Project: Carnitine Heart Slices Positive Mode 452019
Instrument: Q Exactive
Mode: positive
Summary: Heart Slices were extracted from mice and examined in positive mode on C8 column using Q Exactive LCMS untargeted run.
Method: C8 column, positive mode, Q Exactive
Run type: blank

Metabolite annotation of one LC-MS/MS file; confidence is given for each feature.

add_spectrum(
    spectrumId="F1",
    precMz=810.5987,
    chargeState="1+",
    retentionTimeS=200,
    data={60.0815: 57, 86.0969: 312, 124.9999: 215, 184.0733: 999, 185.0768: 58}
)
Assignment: Main product ions: 184.0733 C5H15NO4P+, 124.9999 C2H6O4P+, 86.0969 C5H12N+. Level 3: PC 38:4 | C46H84NO8P | [M+H]+. Sum composition; the individual chains are not resolved.

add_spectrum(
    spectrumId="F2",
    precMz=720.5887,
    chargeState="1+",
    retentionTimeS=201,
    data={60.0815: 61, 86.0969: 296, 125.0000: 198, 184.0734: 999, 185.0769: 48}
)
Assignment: Fragment formulas: 184.0734 C5H15NO4P+, 86.0969 C5H12N+. Lipid: PC O-32:0 (C40H82NO7P, [M+H]+).

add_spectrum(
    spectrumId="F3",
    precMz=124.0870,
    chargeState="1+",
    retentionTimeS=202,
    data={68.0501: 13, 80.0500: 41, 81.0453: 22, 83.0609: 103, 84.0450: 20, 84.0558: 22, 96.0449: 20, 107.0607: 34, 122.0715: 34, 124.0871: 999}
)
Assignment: Peaks explained: 107.0607 C6H7N2+, 84.0558 C3H6N3+, 83.0609 C4H7N2+, 81.0453 C4H5N2+, 80.0500 C5H6N+, 68.0501 C4H6N+. Ion formula C6H10N3+; adduct and structure open. Class: Diazines. Confidence 1.00.

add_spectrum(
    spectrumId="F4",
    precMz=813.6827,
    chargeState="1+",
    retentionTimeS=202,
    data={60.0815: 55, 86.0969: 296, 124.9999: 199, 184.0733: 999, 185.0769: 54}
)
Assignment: Main product ions: 184.0733 C5H15NO4P+, 86.0969 C5H12N+. Lipid: SM 42:2;O2 (C47H93N2O6P, [M+H]+). Only the total of carbons and double bonds is known.

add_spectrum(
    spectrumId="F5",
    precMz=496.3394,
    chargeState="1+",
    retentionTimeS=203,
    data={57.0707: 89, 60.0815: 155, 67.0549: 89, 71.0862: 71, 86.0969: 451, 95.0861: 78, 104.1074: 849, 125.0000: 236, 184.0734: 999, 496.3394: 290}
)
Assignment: Peaks explained: 184.0734 C5H15NO4P+, 104.1074 C5H14NO+, 86.0969 C5H12N+. Lipid: LPC 16:0 (C24H50NO7P, [M+H]+). The spectrum gives chain length, not branching or attachment site.

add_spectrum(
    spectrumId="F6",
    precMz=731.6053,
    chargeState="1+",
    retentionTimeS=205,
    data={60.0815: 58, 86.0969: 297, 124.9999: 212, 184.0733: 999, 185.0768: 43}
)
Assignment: [M+H]+ of SM 36:1;O2, C41H83N2O6P (rule-based lipid annotation). Only the total of carbons and double bonds is known.

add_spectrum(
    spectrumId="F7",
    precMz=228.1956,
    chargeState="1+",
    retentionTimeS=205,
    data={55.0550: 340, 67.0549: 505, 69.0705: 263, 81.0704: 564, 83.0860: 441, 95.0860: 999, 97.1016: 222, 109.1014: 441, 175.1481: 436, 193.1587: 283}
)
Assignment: Ion formula C13H26NO2+; adduct and structure open. Class: Fatty Acyls. Confidence 1.00.

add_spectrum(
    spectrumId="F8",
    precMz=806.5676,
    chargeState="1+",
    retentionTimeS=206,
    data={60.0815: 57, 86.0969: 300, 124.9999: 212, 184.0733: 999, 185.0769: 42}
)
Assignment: Fragment formulas: 184.0733 C5H15NO4P+, 124.9999 C2H6O4P+, 86.0969 C5H12N+. phosphatidylcholine; PC 38:6; C46H80NO8P; [M+H]+. Sum composition; the individual chains are not resolved.

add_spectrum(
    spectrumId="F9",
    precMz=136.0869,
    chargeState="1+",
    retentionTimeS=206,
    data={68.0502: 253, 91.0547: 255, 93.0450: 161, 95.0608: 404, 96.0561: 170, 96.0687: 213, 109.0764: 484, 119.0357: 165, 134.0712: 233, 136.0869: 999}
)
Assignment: Ion formula C7H10N3+; adduct and structure open. Confidence 0.98.

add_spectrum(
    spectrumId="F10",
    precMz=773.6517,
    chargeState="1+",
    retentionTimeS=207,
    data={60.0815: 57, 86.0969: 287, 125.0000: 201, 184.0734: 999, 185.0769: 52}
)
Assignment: Level 3: SM 39:1;O2 | C44H89N2O6P | [M+H]+. Sum composition; the individual chains are not resolved.

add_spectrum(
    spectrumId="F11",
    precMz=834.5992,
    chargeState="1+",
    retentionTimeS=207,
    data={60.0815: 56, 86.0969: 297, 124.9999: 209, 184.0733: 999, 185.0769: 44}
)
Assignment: Level 3: PC 40:6 | C48H84NO8P | [M+H]+. Sum composition; the individual chains are not resolved.

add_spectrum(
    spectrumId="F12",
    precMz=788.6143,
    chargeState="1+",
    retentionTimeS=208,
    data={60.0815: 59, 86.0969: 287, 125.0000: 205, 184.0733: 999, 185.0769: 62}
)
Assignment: PC 36:1, C44H86NO8P, [M+H]+; phosphatidylcholine by its class-specific fragments.

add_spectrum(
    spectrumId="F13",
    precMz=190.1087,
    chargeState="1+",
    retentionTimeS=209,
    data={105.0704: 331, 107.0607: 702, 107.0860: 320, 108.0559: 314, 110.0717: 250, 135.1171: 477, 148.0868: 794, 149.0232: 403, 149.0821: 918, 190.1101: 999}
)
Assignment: Ion formula probably C9H12N5+. Confidence 0.85.

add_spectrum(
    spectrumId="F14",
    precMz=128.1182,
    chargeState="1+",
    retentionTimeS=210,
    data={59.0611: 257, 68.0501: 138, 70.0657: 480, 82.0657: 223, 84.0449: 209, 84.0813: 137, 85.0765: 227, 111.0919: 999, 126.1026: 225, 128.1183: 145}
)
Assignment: Peaks explained: 111.0919 C6H11N2+, 85.0765 C4H9N2+, 82.0657 C5H8N+, 70.0657 C4H8N+, 68.0501 C4H6N+, 59.0611 C2H7N2+. Ion formula C6H14N3+; adduct and structure open. Confidence 1.00.
Ranked candidates for C6H13N3 [M+H]+: 2-(2-methyl-4,5-dihydroimidazol-1-yl)ethanamine, CC1=NCCN1CCN: 10%; other: 90%

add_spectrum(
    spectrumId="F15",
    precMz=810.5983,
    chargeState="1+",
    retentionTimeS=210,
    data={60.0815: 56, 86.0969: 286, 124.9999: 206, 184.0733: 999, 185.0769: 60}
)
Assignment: [M+H]+ of PC 38:4, C46H84NO8P (rule-based lipid annotation). Sum composition; the individual chains are not resolved.

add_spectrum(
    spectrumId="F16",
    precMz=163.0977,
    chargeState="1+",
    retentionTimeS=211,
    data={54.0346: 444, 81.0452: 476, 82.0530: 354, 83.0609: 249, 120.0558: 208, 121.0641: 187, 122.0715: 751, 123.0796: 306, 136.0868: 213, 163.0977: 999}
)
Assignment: Ion formula C8H11N4+; adduct and structure open. Confidence 1.00.

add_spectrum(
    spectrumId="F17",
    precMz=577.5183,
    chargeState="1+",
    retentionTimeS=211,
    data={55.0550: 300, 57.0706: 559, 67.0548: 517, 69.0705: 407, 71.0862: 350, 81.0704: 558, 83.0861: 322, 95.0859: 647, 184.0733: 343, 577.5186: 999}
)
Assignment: Fragment formulas: 95.0859 C7H11+, 81.0704 C6H9+, 71.0862 C5H11+, 69.0705 C5H9+, 67.0548 C5H7+, 57.0706 C4H9+. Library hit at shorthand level: DG 34:1 | C37H70O5 | [M+H-H2O]+. (diacylglycerol)

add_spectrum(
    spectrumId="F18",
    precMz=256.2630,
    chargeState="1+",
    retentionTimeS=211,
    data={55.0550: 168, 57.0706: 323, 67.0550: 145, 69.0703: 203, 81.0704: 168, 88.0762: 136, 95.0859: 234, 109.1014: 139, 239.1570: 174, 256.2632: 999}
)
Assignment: Main product ions: 95.0859 C7H11+, 57.0706 C4H9+. Ion formula C16H34NO+; adduct and structure open. Confidence 1.00.

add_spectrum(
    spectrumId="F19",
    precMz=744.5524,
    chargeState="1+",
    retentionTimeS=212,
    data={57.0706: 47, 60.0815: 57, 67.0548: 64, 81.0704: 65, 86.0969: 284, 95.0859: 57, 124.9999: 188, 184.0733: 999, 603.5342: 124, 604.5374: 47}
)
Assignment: Ion formula C41H79NO8P+; adduct and structure open. Class: Glycerophospholipids. Confidence 0.99.

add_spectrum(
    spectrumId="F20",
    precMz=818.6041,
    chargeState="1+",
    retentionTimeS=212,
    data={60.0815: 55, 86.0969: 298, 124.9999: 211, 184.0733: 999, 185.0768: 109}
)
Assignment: Fragment formulas: 184.0733 C5H15NO4P+, 124.9999 C2H6O4P+, 86.0969 C5H12N+, 60.0815 C3H10N+. [M+H]+ of PC O-40:7, C48H84NO7P (rule-based lipid annotation).
